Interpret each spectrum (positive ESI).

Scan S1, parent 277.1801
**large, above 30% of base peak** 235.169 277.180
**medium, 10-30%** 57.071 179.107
Composition C17H25O3+; not identified further. May be an in-source fragment. Eluted at 5.1 min.
Peak assignments: 57.071 C4H9+; 179.107 C11H15O2+ (loss of C6H10O); 235.169 C15H23O2+ (loss of C2H2O); 277.180 C17H25O3+ (precursor)

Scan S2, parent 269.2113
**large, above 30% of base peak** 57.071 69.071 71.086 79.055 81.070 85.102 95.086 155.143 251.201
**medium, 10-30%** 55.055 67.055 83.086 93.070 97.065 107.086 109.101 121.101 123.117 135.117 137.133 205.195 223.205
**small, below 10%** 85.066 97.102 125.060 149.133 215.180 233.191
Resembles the [M+H-H2O]+ spectrum of 8-hydroxy-8-(3-octyloxiran-2-yl)octanoic acid (CCCCCCCCC1OC1C(O)CCCCCCC(=O)O, m/z 297.2424); the precursor differs by -C2H4. Ion formula C16H29O3+. The link is tentative. Eluted at 5.1 min.
Peak assignments: 55.055 C4H7+; 57.071 C4H9+; 67.055 C5H7+; 69.071 C5H9+; 71.086 C5H11+; 79.055 C6H7+; 81.070 C6H9+; 83.086 C6H11+; 85.066 C5H9O+; 85.102 C6H13+; 93.070 C7H9+; 95.086 C7H11+; 97.065 C6H9O+; 97.102 C7H13+; 107.086 C8H11+; 109.101 C8H13+; 121.101 C9H13+; 123.117 C9H15+; 135.117 C10H15+; 137.133 C10H17+; 149.133 C11H17+; 155.143 C10H19O+; 205.195 C15H25+ (loss of CH2O2 + H2O); 215.180 C16H23+ (loss of 3 H2O); 223.205 C15H27O+ (loss of CH2O2); 233.191 C16H25O+ (loss of 2 H2O); 251.201 C16H27O2+ (loss of H2O)

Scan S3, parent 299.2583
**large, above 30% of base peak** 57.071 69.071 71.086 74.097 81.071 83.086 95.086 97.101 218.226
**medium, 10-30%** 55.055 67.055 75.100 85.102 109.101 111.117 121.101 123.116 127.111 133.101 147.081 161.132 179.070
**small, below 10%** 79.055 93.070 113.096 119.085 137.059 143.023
Composition C18H35O3+; not identified further. Eluted at 5.3 min.
Peak assignments: 55.055 C4H7+; 57.071 C4H9+; 67.055 C5H7+; 69.071 C5H9+; 71.086 C5H11+; 79.055 C6H7+; 81.071 C6H9+; 83.086 C6H11+; 85.102 C6H13+; 93.070 C7H9+; 95.086 C7H11+; 97.101 C7H13+; 109.101 C8H13+; 111.117 C8H15+; 113.096 C7H13O+; 119.085 C9H11+; 121.101 C9H13+; 123.116 C9H15+; 127.111 C8H15O+; 133.101 C10H13+; 161.132 C12H17+

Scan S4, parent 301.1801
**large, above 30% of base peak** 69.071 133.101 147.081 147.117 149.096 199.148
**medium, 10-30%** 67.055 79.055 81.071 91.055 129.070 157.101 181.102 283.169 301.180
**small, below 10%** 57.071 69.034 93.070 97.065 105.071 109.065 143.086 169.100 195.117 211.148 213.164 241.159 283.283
Composition C19H25O3+; not identified further. Eluted at 5.3 min.
Peak assignments: 57.071 C4H9+; 67.055 C5H7+; 69.034 C4H5O+; 69.071 C5H9+; 79.055 C6H7+; 81.071 C6H9+; 91.055 C7H7+; 93.070 C7H9+; 97.065 C6H9O+; 105.071 C8H9+; 109.065 C7H9O+; 129.070 C10H9+; 133.101 C10H13+; 143.086 C11H11+; 147.081 C10H11O+; 147.117 C11H15+; 149.096 C10H13O+; 157.101 C12H13+; 181.102 C14H13+; 195.117 C15H15+; 199.148 C15H19+; 211.148 C16H19+ (loss of C3H6O3); 213.164 C16H21+ (loss of C3H4O3); 241.159 C17H21O+ (loss of C2H4O2); 283.169 C19H23O2+ (loss of H2O); 301.180 C19H25O3+ (precursor)

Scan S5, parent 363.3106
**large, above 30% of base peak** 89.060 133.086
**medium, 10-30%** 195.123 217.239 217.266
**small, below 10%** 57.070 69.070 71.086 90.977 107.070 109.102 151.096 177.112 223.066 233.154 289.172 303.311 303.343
Likely formula C20H42O5 ([M+H]+, ion C20H43O5+). Likely class: Organooxygen compounds. Eluted at 5.3 min.
Peak assignments: 57.070 C4H9+; 71.086 C5H11+; 107.070 C4H11O3+; 109.102 C8H13+; 195.123 C8H19O5+
Candidates for C20H42O5 [M+H]+, with the chance of each: 3,6,9,12-Tetraoxatetracosan-1-ol, CCCCCCCCCCCCOCCOCCOCCOCCO (0.30); 2-[2-[2-(2-dodecan-2-yloxyethoxy)ethoxy]ethoxy]ethanol, CCCCCCCCCCC(C)OCCOCCOCCOCCO (0.08); none of these (0.62)

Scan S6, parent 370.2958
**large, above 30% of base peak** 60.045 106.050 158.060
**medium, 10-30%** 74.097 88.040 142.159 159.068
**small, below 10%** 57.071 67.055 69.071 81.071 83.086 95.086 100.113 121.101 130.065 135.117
Composition C21H40NO4+; not identified further. Likely class: Carboxylic acids and derivatives. Eluted at 5.3 min.
Peak assignments: 60.045 C2H6NO+; 67.055 C5H7+; 69.071 C5H9+; 74.097 C4H12N+; 81.071 C6H9+; 83.086 C6H11+; 88.040 C3H6NO2+; 95.086 C7H11+; 100.113 C6H14N+; 106.050 C3H8NO3+; 130.065 C9H8N+; 142.159 C9H20N+

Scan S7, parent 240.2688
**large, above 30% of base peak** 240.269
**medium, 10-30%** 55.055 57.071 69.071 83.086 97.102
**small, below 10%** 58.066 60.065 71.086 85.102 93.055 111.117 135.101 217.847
Composition C16H34N+; not identified further. Eluted at 5.4 min.
Peak assignments: 55.055 C4H7+; 57.071 C4H9+; 58.066 C3H8N+; 69.071 C5H9+; 71.086 C5H11+; 83.086 C6H11+; 85.102 C6H13+; 97.102 C7H13+; 111.117 C8H15+; 240.269 C16H34N+ (precursor)

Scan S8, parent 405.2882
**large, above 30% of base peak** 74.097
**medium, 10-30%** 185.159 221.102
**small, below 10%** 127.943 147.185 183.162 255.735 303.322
Not annotated. Eluted at 5.4 min.

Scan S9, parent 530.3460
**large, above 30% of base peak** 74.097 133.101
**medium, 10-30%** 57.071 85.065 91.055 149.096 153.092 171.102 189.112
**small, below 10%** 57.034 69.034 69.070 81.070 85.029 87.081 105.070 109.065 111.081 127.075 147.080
Composition C31H48NO6+; not identified further. Eluted at 5.4 min.
Peak assignments: 57.071 C4H9+; 69.034 C4H5O+; 69.070 C5H9+; 85.029 C4H5O2+; 85.065 C5H9O+; 91.055 C7H7+; 111.081 C7H11O+; 127.075 C7H11O2+; 133.101 C10H13+; 147.080 C10H11O+; 149.096 C10H13O+; 153.092 C9H13O2+; 171.102 C9H15O3+; 189.112 C9H17O4+

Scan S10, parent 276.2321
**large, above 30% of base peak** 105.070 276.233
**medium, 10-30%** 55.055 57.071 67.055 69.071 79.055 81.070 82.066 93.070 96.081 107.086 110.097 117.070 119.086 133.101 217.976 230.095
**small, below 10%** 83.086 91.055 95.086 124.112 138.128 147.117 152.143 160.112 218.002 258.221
Composition C18H30NO+; not identified further. Eluted at 5.4 min.
Peak assignments: 55.055 C4H7+; 57.071 C4H9+; 67.055 C5H7+; 69.071 C5H9+; 79.055 C6H7+; 81.070 C6H9+; 82.066 C5H8N+; 83.086 C6H11+; 91.055 C7H7+; 93.070 C7H9+; 95.086 C7H11+; 96.081 C6H10N+; 105.070 C8H9+; 107.086 C8H11+; 110.097 C7H12N+; 117.070 C9H9+; 119.086 C9H11+; 124.112 C8H14N+; 133.101 C10H13+; 138.128 C9H16N+; 147.117 C11H15+; 152.143 C10H18N+; 160.112 C11H14N+; 276.233 C18H30NO+ (precursor)

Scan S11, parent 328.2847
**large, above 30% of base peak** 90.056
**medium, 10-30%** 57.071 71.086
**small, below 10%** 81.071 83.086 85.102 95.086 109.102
Ala-C16:0, C19H37NO3, [M+H]+, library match (level 2). SMILES C(CC)CCCCCCCCCCCCC(=O)NC(C)C(=O)O Chain, branch and double-bond positions are not determined. Eluted at 5.4 min.
Peak assignments: 57.071 C4H9+; 71.086 C5H11+; 81.071 C6H9+; 83.086 C6H11+; 85.102 C6H13+; 90.056 C3H8NO2+; 95.086 C7H11+; 109.102 C8H13+

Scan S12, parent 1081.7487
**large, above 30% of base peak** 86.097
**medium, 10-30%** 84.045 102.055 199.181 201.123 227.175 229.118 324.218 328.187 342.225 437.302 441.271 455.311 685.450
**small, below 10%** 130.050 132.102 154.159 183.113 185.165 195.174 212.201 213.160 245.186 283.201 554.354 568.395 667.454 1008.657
Likely formula C55H97N7O13 ([M+NH4]+, ion C55H101N8O13+). Eluted at 5.5 min.
Peak assignments: 84.045 C4H6NO+; 86.097 C5H12N+; 102.055 C4H8NO2+; 130.050 C5H8NO3+; 132.102 C6H14NO2+; 154.159 C10H20N+; 183.113 C9H15N2O2+; 185.165 C10H21N2O+; 195.174 C13H23O+; 199.181 C11H23N2O+; 201.123 C9H17N2O3+; 212.201 C13H26NO+; 213.160 C11H21N2O2+; 227.175 C12H23N2O2+; 229.118 C10H17N2O4+; 245.186 C12H25N2O3+; 283.201 C15H27N2O3+; 324.218 C18H30NO4+; 342.225 C14H28N7O3+; 437.302 C24H41N2O5+

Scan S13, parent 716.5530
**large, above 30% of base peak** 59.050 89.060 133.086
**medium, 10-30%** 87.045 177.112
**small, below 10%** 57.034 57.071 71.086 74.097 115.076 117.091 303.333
Likely formula C36H74O12 ([M+NH4]+, ion C36H78NO12+). Eluted at 5.5 min.
Peak assignments: 57.034 C3H5O+; 57.071 C4H9+; 59.050 C3H7O+; 71.086 C5H11+; 87.045 C4H7O2+; 89.060 C4H9O2+; 115.076 C6H11O2+; 117.091 C6H13O2+; 133.086 C6H13O3+; 177.112 C8H17O4+
Candidates for C36H74O12 [M+NH4]+, with the chance of each: CCCCCCCCCCCCCCOCCOCCOCCOCCOCCOCCOCCOCCOCCOCCOCCO (0.44); none of these (0.56)

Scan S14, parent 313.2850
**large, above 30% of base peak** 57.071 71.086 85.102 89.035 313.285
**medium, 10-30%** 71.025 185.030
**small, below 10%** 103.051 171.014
Likely formula C18H36N2O2 ([M+H]+, ion C18H37N2O2+). Eluted at 5.5 min.
Peak assignments: 57.071 C4H9+; 71.025 C2H3N2O+; 71.086 C5H11+; 85.102 C6H13+; 89.035 C2H5N2O2+; 103.051 C3H7N2O2+; 313.285 C18H37N2O2+ (precursor)

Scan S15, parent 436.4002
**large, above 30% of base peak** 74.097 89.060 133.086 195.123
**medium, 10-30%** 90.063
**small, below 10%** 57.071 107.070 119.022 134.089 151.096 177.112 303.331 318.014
Composition C24H54NO5+; not identified further. Eluted at 5.6 min.
Peak assignments: 57.071 C4H9+; 107.070 C4H11O3+; 151.096 C6H15O4+; 195.123 C8H19O5+

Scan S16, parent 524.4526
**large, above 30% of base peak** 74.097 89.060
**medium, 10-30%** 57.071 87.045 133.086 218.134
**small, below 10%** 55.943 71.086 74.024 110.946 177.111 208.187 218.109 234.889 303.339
Composition C28H62NO7+; not identified further. Eluted at 5.6 min.
Peak assignments: 57.071 C4H9+; 71.086 C5H11+; 87.045 C4H7O2+

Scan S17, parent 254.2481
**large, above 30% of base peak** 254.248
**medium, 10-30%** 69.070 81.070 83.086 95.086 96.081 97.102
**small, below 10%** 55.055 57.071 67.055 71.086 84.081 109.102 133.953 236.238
Composition C16H32NO+; not identified further. Eluted at 5.6 min.
Peak assignments: 55.055 C4H7+; 57.071 C4H9+; 67.055 C5H7+; 69.070 C5H9+; 71.086 C5H11+; 81.070 C6H9+; 83.086 C6H11+; 84.081 C5H10N+; 95.086 C7H11+; 96.081 C6H10N+; 97.102 C7H13+; 109.102 C8H13+; 236.238 C16H30N+ (loss of H2O); 254.248 C16H32NO+ (precursor)

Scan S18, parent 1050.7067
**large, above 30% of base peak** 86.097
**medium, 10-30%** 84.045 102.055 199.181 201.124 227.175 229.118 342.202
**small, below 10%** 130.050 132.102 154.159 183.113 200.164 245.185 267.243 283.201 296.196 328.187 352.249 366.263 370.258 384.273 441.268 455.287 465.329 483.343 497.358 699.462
Likely formula C54H95N7O13 ([M+H]+, ion C54H96N7O13+). Eluted at 5.7 min.
Peak assignments: 84.045 C4H6NO+; 86.097 C5H12N+; 102.055 C4H8NO2+; 132.102 C6H14NO2+; 154.159 C10H20N+; 183.113 C9H15N2O2+; 199.181 C11H23N2O+; 201.124 C9H17N2O3+; 227.175 C12H23N2O2+; 229.118 C10H17N2O4+; 283.201 C15H27N2O3+; 328.187 C15H26N3O5+; 342.202 C14H26N6O4+•; 352.249 C20H34NO4+; 366.263 C17H32N7O2+; 384.273 C17H34N7O3+; 441.268 C16H37N6O8+; 483.343 C26H47N2O6+; 699.462 C40H63N2O8+
Candidates for C54H95N7O13 [M+H]+, with the chance of each: CC(C)CCCCCCCCCC1CC(=O)NC(CCC(=O)O)C(=O)NC(CC(C)C)C(=O)NC(CC(C)C)C(=O)NC(CC(C)C)C(=O)NC(CC(=O)O)C(=O)NC(CC(C)C)C(=O)NC(CC(C)C)C(=O)O1 (in silico) (0.19); [Ile4,7]Surfactin, CCCCCCCCCCCCC1CC(=O)NC(CCC(=O)O)C(=O)NC(CC(C)C)C(=O)NC(CC(C)C)C(=O)NC(C(C)CC)C(=O)NC(CC(=O)O)C(=O)NC(CC(C)C)C(=O)NC(C(C)CC)C(=O)O1 (0.03); none of these (0.78)

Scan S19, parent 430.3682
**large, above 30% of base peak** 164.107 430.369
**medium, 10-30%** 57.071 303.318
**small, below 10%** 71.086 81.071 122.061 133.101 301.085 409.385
Composition C28H48NO2+; not identified further. Eluted at 5.7 min.
Peak assignments: 57.071 C4H9+; 71.086 C5H11+; 81.071 C6H9+; 122.061 C7H8NO+; 133.101 C10H13+; 164.107 C10H14NO+; 430.369 C28H48NO2+ (precursor)

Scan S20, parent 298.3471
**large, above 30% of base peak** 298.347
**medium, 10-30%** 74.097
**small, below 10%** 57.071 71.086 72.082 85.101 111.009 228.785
Composition C20H44N+; not identified further. Eluted at 5.9 min.
Peak assignments: 57.071 C4H9+; 71.086 C5H11+; 72.082 C4H10N+; 74.097 C4H12N+; 85.101 C6H13+; 298.347 C20H44N+ (precursor)

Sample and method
Species: Bacillus subtilis
This injection: treatment: untreated control
Study: ChemProp2-Xenobiotic Metabolism
